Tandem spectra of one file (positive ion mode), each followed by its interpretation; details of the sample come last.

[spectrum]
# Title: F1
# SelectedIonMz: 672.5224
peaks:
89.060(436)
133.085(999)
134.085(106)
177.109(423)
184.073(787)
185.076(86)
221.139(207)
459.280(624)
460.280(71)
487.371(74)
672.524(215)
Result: Unknown. It comes off at 506 s.

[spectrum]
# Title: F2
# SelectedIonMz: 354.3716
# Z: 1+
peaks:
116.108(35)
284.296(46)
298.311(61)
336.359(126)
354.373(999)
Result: Ion formula C23H48NO+; adduct and structure open. (p = 0.94). It comes off at 657 s.
Assigned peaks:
  116.108 C6H14NO+
  284.296 C18H38NO+ (C5H10 lost)
  298.311 C19H40NO+ (C4H8 lost)
  336.359 C23H46N+ (H2O lost)
  354.373 precursor

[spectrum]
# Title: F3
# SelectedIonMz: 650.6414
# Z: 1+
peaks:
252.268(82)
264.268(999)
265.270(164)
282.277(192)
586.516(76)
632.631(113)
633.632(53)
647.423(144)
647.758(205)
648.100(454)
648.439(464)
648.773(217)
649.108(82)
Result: Head-group and chain ions give ceramide: Cer 18:1;O2/24:0, C42H83NO3, [M+H]+. It comes off at 686 s.
Assigned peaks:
  252.268 C17H34N+
  264.268 C18H34N+
  282.277 C18H36NO+
  632.631 C42H82NO2+ (H2O lost)

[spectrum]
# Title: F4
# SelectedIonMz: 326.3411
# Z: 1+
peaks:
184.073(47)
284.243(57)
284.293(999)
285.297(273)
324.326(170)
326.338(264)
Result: Ion formula C21H44NO+; adduct and structure open. (p = 0.95). It comes off at 590 s.
Assigned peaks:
  284.293 C18H38NO+ (C3H6 lost)
  326.338 precursor
Chance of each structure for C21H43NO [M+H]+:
  N-propan-2-yloctadecanamide, CCCCCCCCCCCCCCCCCC(=O)NC(C)C, p=22%
  16-methyl-N-propan-2-ylheptadecanamide, CC(C)CCCCCCCCCCCCCCC(=O)NC(C)C, p=7%
  something else, p=71%

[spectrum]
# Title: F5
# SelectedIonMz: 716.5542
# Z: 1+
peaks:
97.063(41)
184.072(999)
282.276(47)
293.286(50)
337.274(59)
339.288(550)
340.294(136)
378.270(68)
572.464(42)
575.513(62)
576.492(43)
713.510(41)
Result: ether phosphatidylcholine; PC O-32:2; C40H78NO7P; [M+H]+. It comes off at 624 s.
Assigned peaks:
  97.063 C6H9O+
  282.276 C18H36NO+
  293.286 C20H37O+
  337.274 C21H37O3+
  339.288 C21H39O3+
  575.513 C34H72O4P+ (C6H7NO3 lost)
  576.492 C36H66NO4+ (C4H13O3P lost)

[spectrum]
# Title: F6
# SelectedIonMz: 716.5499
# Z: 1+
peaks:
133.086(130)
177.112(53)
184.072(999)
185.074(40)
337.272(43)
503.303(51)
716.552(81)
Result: Likely formula C40H78NO7P ([M+H]+, ion C40H79NO7P+). Class: Glycerophospholipids. (p = 0.91). It comes off at 505 s.
Assigned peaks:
  337.272 C21H37O3+
  716.552 precursor

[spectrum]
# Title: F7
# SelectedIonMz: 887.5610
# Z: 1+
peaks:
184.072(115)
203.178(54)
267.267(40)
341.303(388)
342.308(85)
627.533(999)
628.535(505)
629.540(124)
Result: Likely formula C47H83O13P ([M+H]+, ion C47H84O13P+). Class: Glycerophospholipids. (p = 0.99). It comes off at 543 s.
Assigned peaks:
  203.178 C15H23+
  267.267 C18H35O+
  341.303 C21H41O3+
  627.533 C41H71O4+

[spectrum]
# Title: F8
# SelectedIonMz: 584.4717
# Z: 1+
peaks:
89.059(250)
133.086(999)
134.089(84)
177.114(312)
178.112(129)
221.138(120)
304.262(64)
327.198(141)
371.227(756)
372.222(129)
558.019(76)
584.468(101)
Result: Ion formula C30H66NO9+; adduct and structure open. Class: Organooxygen compounds. (p = 0.97). It comes off at 509 s.
Assigned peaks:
  89.059 C4H9O2+
  133.086 C6H13O3+
  221.138 C10H21O5+
  304.262 C20H34NO+
  327.198 C14H31O8+
  371.227 C16H35O9+
  372.222 C15H34NO9+
  584.468 precursor

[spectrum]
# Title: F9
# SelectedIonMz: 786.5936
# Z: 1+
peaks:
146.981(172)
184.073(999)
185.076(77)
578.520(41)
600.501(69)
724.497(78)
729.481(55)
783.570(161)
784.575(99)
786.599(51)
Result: Ion formula C44H85NO8P+; adduct and structure open. Class: Glycerophospholipids. (p = 0.99). It comes off at 642 s.
Assigned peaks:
  578.520 C33H73NO4P+
  786.599 precursor

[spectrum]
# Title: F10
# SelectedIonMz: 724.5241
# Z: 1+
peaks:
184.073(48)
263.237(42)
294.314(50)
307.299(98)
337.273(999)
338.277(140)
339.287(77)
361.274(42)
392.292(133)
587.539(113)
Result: [M+H]+ of PE O-36:5, C41H74NO7P. (p = 0.94). It comes off at 595 s.
Assigned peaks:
  263.237 C18H31O+
  294.314 C20H40N+
  307.299 C21H39O+
  337.273 C21H37O3+
  339.287 C21H39O3+
  361.274 C23H37O3+
  587.539 C39H71O3+ (C2H4NO4P lost)

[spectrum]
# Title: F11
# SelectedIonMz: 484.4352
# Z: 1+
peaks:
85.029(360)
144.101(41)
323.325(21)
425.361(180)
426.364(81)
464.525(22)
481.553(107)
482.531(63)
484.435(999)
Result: acylcarnitine; CAR 22:0; C29H57NO4; [M+H]+. It comes off at 567 s.
Assigned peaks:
  85.029 C4H5O2+
  144.101 C7H14NO2+
  425.361 C26H49O4+ (C3H9N lost)
  484.435 precursor

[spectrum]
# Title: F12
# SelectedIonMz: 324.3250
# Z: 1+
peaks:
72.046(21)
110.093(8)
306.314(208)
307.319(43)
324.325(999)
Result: Likely formula C21H41NO ([M+H]+, ion C21H42NO+). (p = 0.76). It comes off at 575 s.
Assigned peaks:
  306.314 C21H40N+ (H2O lost)
  324.325 precursor

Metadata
Source given for the study: food metagenome
MS platform: maXis
Method: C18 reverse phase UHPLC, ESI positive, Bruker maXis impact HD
Setting: solid material, frozen
Extract: ethanol-water (19:1)
Material: Ground_beef_raw
Project: GFOP - Food - Beverage - Data set 1
